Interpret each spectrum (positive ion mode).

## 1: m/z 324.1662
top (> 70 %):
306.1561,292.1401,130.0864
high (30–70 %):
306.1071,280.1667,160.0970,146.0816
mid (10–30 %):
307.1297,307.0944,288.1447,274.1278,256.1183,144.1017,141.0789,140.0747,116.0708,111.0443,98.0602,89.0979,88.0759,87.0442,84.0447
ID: Likely formula C13H25NO8 ([M+H]+, ion C13H26NO8+). (p = 0.94). Eluted at 53 s.
Peak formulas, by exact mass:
m/z 84.0447 C4H6NO+
m/z 87.0442 C4H7O2+
m/z 88.0759 C4H10NO+
m/z 98.0602 C5H8NO+
m/z 111.0443 C6H7O2+
m/z 116.0708 C5H10NO2+
m/z 130.0864 C6H12NO2+
m/z 144.1017 C7H14NO2+
m/z 146.0816 C6H12NO3+
m/z 160.0970 C7H14NO3+
m/z 256.1183 C12H18NO5+ (CH8O3 lost)
m/z 274.1278 C12H20NO6+ (CH6O2 lost)
m/z 288.1447 C13H22NO6+ (2 H2O lost)
m/z 292.1401 C12H22NO7+ (CH4O lost)

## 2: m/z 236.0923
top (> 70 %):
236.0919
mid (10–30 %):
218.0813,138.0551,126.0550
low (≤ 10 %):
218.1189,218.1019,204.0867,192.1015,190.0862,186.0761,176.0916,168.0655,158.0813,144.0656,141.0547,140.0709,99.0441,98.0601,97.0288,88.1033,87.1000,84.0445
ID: Composition C12H14NO4+; not identified further. (p = 0.92). Eluted at 55 s.
Peak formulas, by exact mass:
m/z 84.0445 C4H6NO+
m/z 97.0288 C5H5O2+
m/z 98.0601 C5H8NO+
m/z 99.0441 C5H7O2+
m/z 126.0550 C6H8NO2+
m/z 138.0551 C7H8NO2+ (C5H6O2 lost)
m/z 140.0709 C7H10NO2+ (C5H4O2 lost)
m/z 141.0547 C7H9O3+ (C5H5NO lost)
m/z 144.0656 C6H10NO3+ (C6H4O lost)
m/z 168.0655 C8H10NO3+ (C4H4O lost)
m/z 186.0761 C8H12NO4+ (C4H2 lost)
m/z 190.0862 C11H12NO2+ (CH2O2 lost)
m/z 192.1015 C11H14NO2+ (CO2 lost)
m/z 218.0813 C12H12NO3+ (H2O lost)
m/z 236.0919 C12H14NO4+ (precursor)

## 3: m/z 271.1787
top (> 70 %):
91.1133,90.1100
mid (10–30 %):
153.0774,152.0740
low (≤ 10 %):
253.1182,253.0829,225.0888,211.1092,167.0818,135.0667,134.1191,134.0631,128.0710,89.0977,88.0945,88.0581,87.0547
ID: Not annotated. Eluted at 61 s.

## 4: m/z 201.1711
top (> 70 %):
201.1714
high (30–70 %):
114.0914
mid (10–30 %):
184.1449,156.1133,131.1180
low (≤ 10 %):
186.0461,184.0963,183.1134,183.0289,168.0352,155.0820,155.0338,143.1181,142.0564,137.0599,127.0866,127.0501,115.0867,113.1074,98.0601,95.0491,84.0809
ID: Likely formula C9H20N4O ([M+H]+, ion C9H21N4O+). (p = 0.96). Eluted at 66 s.
Peak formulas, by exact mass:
m/z 113.1074 C6H13N2+ (C3H8N2O lost)
m/z 114.0914 C6H12NO+ (C3H9N3 lost)
m/z 115.0867 C5H11N2O+ (C4H10N2 lost)
m/z 131.1180 C6H15N2O+ (C3H6N2 lost)
m/z 143.1181 C7H15N2O+ (C2H6N2 lost)
m/z 156.1133 C7H14N3O+ (C2H7N lost)
m/z 184.1449 C9H18N3O+ (NH3 lost)
m/z 201.1714 C9H21N4O+ (precursor)

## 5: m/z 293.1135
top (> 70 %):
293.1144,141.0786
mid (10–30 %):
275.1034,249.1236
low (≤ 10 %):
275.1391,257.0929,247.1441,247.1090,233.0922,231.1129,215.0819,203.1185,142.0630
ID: Composition C14H17N2O5+; not identified further. (p = 0.98). Eluted at 75 s.
Peak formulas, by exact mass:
m/z 231.1129 C13H15N2O2+ (CH2O3 lost)
m/z 249.1236 C13H17N2O3+ (CO2 lost)
m/z 275.1034 C14H15N2O4+ (H2O lost)
m/z 293.1144 C14H17N2O5+ (precursor)

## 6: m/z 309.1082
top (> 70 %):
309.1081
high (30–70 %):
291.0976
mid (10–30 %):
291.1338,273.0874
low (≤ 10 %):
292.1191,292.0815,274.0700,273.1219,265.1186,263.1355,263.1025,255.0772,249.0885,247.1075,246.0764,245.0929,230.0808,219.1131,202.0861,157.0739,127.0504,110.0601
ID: Composition C14H17N2O6+; not identified further. (p = 1.00). Eluted at 92 s.
Peak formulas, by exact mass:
m/z 110.0601 C6H8NO+
m/z 127.0504 C5H7N2O2+
m/z 202.0861 C12H12NO2+
m/z 219.1131 C12H15N2O2+ (C2H2O4 lost)
m/z 230.0808 C13H12NO3+ (CH5NO3 lost)
m/z 245.0929 C13H13N2O3+ (CH2O2 + H2O lost)
m/z 246.0764 C13H12NO4+ (CH5NO2 lost)
m/z 247.1075 C13H15N2O3+ (CH2O3 lost)
m/z 255.0772 C14H11N2O3+ (3 H2O lost)
m/z 263.1025 C13H15N2O4+ (CH2O2 lost)
m/z 265.1186 C13H17N2O4+ (CO2 lost)
m/z 273.0874 C14H13N2O4+ (2 H2O lost)
m/z 291.0976 C14H15N2O5+ (H2O lost)
m/z 292.0815 C14H14NO6+ (NH3 lost)
m/z 309.1081 C14H17N2O6+ (precursor)

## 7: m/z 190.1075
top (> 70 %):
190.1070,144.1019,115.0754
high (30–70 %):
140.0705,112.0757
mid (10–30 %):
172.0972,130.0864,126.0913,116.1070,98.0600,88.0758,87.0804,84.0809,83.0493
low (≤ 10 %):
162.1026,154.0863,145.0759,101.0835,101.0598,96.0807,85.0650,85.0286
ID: Composition C8H16NO4+; not identified further. (p = 1.00). Eluted at 95 s.
Peak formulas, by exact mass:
m/z 83.0493 C5H7O+
m/z 84.0809 C5H10N+
m/z 85.0286 C4H5O2+
m/z 85.0650 C5H9O+
m/z 87.0804 C5H11O+
m/z 88.0758 C4H10NO+
m/z 96.0807 C6H10N+ (C2H6O4 lost)
m/z 98.0600 C5H8NO+ (C3H8O3 lost)
m/z 101.0598 C5H9O2+ (C3H7NO2 lost)
m/z 112.0757 C6H10NO+ (C2H6O3 lost)
m/z 115.0754 C6H11O2+ (C2H5NO2 lost)
m/z 116.1070 C6H14NO+ (C2H2O3 lost)
m/z 126.0913 C7H12NO+ (CH2O2 + H2O lost)
m/z 130.0864 C6H12NO2+ (C2H4O2 lost)
m/z 140.0705 C7H10NO2+ (CH6O2 lost)
m/z 144.1019 C7H14NO2+ (CH2O2 lost)
m/z 154.0863 C8H12NO2+ (2 H2O lost)
m/z 172.0972 C8H14NO3+ (H2O lost)
m/z 190.1070 C8H16NO4+ (precursor)

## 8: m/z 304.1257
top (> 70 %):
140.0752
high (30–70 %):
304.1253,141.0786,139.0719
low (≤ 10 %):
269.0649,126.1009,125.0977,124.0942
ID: Not annotated. Eluted at 102 s.

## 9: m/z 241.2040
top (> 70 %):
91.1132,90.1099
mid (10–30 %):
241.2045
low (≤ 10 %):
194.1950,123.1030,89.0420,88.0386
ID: Unknown. Eluted at 129 s.

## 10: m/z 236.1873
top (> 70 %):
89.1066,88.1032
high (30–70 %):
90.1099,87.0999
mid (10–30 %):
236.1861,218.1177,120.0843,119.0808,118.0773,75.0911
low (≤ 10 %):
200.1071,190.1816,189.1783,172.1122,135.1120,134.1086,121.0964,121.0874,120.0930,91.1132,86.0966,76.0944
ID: Unknown. Eluted at 143 s.

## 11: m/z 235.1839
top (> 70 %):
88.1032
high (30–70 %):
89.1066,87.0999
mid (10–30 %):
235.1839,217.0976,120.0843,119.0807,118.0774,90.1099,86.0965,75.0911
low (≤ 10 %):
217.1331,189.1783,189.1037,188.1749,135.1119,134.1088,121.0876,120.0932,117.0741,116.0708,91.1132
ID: Unknown. Eluted at 143 s.

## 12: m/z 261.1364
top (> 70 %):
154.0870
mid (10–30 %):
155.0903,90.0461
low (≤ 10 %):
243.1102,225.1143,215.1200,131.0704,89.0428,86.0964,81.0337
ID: Not annotated. Eluted at 151 s.

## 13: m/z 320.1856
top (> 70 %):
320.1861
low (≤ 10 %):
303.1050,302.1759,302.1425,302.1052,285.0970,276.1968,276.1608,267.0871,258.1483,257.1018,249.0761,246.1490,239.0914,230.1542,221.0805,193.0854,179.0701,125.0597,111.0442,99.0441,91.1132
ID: Composition C18H26NO4+; not identified further. (p = 0.97). Eluted at 168 s.
Peak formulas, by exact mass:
m/z 99.0441 C5H7O2+
m/z 111.0442 C6H7O2+
m/z 125.0597 C7H9O2+
m/z 179.0701 C10H11O3+
m/z 193.0854 C11H13O3+
m/z 221.0805 C12H13O4+ (C6H13N lost)
m/z 230.1542 C15H20NO+ (C3H6O3 lost)
m/z 246.1490 C15H20NO2+ (C3H6O2 lost)
m/z 258.1483 C16H20NO2+ (C2H6O2 lost)
m/z 276.1968 C17H26NO2+ (CO2 lost)
m/z 302.1759 C18H24NO3+ (H2O lost)
m/z 320.1861 C18H26NO4+ (precursor)

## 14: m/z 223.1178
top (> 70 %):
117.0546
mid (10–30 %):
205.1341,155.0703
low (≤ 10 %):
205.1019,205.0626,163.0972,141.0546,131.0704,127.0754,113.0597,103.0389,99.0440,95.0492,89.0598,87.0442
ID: Likely formula C9H18O6 ([M+H]+, ion C9H19O6+). (p = 0.98). Eluted at 170 s.
Peak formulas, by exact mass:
m/z 87.0442 C4H7O2+
m/z 89.0598 C4H9O2+
m/z 95.0492 C6H7O+
m/z 117.0546 C5H9O3+
m/z 127.0754 C7H11O2+ (C2H8O4 lost)
m/z 141.0546 C7H9O3+ (C2H10O3 lost)
m/z 155.0703 C8H11O3+ (CH8O3 lost)

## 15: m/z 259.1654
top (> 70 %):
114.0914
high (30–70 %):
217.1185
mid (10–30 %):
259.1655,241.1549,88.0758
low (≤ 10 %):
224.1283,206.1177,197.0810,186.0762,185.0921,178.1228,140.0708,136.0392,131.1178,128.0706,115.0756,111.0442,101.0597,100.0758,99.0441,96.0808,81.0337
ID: Likely formula C12H22N2O4 ([M+H]+, ion C12H23N2O4+). (p = 0.96). Eluted at 171 s.
Peak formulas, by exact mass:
m/z 81.0337 C5H5O+
m/z 88.0758 C4H10NO+
m/z 96.0808 C6H10N+
m/z 99.0441 C5H7O2+
m/z 101.0597 C5H9O2+
m/z 114.0914 C6H12NO+
m/z 185.0921 C8H13N2O3+ (C4H10O lost)
m/z 206.1177 C12H16NO2+ (2 H2O + NH3 lost)
m/z 217.1185 C9H17N2O4+ (C3H6 lost)
m/z 224.1283 C12H18NO3+ (H2O + NH3 lost)
m/z 241.1549 C12H21N2O3+ (H2O lost)
m/z 259.1655 C12H23N2O4+ (precursor)

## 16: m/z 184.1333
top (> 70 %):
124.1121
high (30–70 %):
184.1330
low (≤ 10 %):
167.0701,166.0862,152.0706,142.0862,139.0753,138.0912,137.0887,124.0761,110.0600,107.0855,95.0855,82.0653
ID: Composition C10H18NO2+; not identified further. (p = 1.00). Eluted at 173 s.
Peak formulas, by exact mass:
m/z 124.0761 C7H10NO+ (C3H8O lost)
m/z 124.1121 C8H14N+ (C2H4O2 lost)
m/z 138.0912 C8H12NO+ (C2H6O lost)
m/z 139.0753 C8H11O2+ (C2H7N lost)
m/z 142.0862 C7H12NO2+ (C3H6 lost)
m/z 184.1330 C10H18NO2+ (precursor)

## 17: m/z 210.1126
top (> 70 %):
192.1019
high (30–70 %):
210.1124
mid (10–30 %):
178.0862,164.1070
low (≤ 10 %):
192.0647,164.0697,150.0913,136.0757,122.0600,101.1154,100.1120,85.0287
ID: Likely formula C11H15NO3 ([M+H]+, ion C11H16NO3+). (p = 0.95). Eluted at 174 s.
Peak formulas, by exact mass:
m/z 150.0913 C9H12NO+ (C2H4O2 lost)
m/z 164.1070 C10H14NO+ (CH2O2 lost)
m/z 178.0862 C10H12NO2+ (CH4O lost)
m/z 192.1019 C11H14NO2+ (H2O lost)
m/z 210.1124 C11H16NO3+ (precursor)

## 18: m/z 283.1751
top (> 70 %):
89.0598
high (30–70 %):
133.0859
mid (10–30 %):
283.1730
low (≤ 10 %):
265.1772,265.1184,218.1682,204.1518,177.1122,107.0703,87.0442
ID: Hexaethylene glycol, C12H26O7, [M+H]+, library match (level 2). SMILES C(O)COCCOCCOCCOCCOCCO Regioisomers cannot be ruled out by MS2. Compound class: Organic oxygen compounds > Organooxygen compounds. Eluted at 174 s.
Peak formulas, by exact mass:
m/z 87.0442 C4H7O2+
m/z 89.0598 C4H9O2+ (*CCOCCO)
m/z 133.0859 C6H13O3+ (*CCOCCOCCO)
m/z 177.1122 C8H17O4+ (*CCOCCOCCOCCO)
m/z 283.1730 C12H27O7+ (precursor)

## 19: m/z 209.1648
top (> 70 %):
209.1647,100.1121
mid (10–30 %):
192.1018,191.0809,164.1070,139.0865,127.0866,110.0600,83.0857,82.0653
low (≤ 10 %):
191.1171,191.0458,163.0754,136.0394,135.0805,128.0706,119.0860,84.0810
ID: Composition C12H21N2O+; not identified further. Possibly formed in the source. (p = 0.96). Eluted at 175 s.
Peak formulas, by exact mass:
m/z 82.0653 C5H8N+
m/z 83.0857 C6H11+
m/z 84.0810 C5H10N+
m/z 100.1121 C6H14N+
m/z 110.0600 C6H8NO+ (C6H13N lost)
m/z 127.0866 C6H11N2O+ (C6H10 lost)
m/z 139.0865 C7H11N2O+ (C5H10 lost)
m/z 164.1070 C10H14NO+ (C2H7N lost)
m/z 209.1647 C12H21N2O+ (precursor)

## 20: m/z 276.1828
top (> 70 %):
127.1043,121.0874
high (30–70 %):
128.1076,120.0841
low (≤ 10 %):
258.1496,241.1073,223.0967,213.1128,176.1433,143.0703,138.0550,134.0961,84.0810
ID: No confident match or formula. Eluted at 192 s.

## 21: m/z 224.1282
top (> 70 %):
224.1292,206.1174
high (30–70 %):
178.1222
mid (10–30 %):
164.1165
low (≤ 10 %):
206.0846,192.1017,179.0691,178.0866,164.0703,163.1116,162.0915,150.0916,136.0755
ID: Composition C12H18NO3+; not identified further. (p = 1.00). Eluted at 195 s.
Peak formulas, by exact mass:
m/z 136.0755 C8H10NO+ (C4H8O2 lost)
m/z 164.0703 C9H10NO2+ (C3H8O lost)
m/z 178.0866 C10H12NO2+ (C2H6O lost)
m/z 178.1222 C11H16NO+ (CH2O2 lost)
m/z 206.1174 C12H16NO2+ (H2O lost)
m/z 224.1292 C12H18NO3+ (precursor)

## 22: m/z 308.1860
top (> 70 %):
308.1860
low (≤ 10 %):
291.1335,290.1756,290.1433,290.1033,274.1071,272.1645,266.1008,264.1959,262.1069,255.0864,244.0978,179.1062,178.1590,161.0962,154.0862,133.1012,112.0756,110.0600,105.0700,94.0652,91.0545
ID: Composition C17H26NO4+; not identified further. (p = 0.99). Eluted at 196 s.
Peak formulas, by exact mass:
m/z 91.0545 C7H7+
m/z 94.0652 C6H8N+
m/z 105.0700 C8H9+
m/z 110.0600 C6H8NO+
m/z 112.0756 C6H10NO+
m/z 133.1012 C10H13+
m/z 154.0862 C8H12NO2+
m/z 161.0962 C11H13O+
m/z 178.1590 C12H20N+
m/z 179.1062 C11H15O2+
m/z 264.1959 C16H26NO2+ (CO2 lost)
m/z 272.1645 C17H22NO2+ (2 H2O lost)
m/z 290.1756 C17H24NO3+ (H2O lost)
m/z 308.1860 C17H26NO4+ (precursor)

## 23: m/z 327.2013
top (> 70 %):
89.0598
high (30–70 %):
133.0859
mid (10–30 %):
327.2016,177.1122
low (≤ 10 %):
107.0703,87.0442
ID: Composition C14H31O8+; not identified further. Likely class: Organooxygen compounds. (p = 1.00). Eluted at 198 s.
Peak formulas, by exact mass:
m/z 89.0598 C4H9O2+
m/z 133.0859 C6H13O3+
m/z 177.1122 C8H17O4+
m/z 327.2016 C14H31O8+ (precursor)

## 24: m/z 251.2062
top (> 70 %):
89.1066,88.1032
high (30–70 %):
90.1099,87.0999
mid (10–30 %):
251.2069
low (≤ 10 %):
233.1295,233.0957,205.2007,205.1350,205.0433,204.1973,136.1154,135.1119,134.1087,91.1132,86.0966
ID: Not annotated. Eluted at 202 s.

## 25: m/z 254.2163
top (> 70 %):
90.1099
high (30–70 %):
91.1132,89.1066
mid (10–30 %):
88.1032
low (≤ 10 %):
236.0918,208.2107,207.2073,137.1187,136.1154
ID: No confident match or formula. Eluted at 202 s.

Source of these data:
Source given for the study: environmental samples
MS platform: Q Exactive
Study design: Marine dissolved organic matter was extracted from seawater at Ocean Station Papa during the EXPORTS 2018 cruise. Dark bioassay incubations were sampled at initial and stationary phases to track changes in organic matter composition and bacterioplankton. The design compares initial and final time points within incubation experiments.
Time: initial
Extract: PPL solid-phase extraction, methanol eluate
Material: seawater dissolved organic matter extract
Setting: dark incubation experiment
Study: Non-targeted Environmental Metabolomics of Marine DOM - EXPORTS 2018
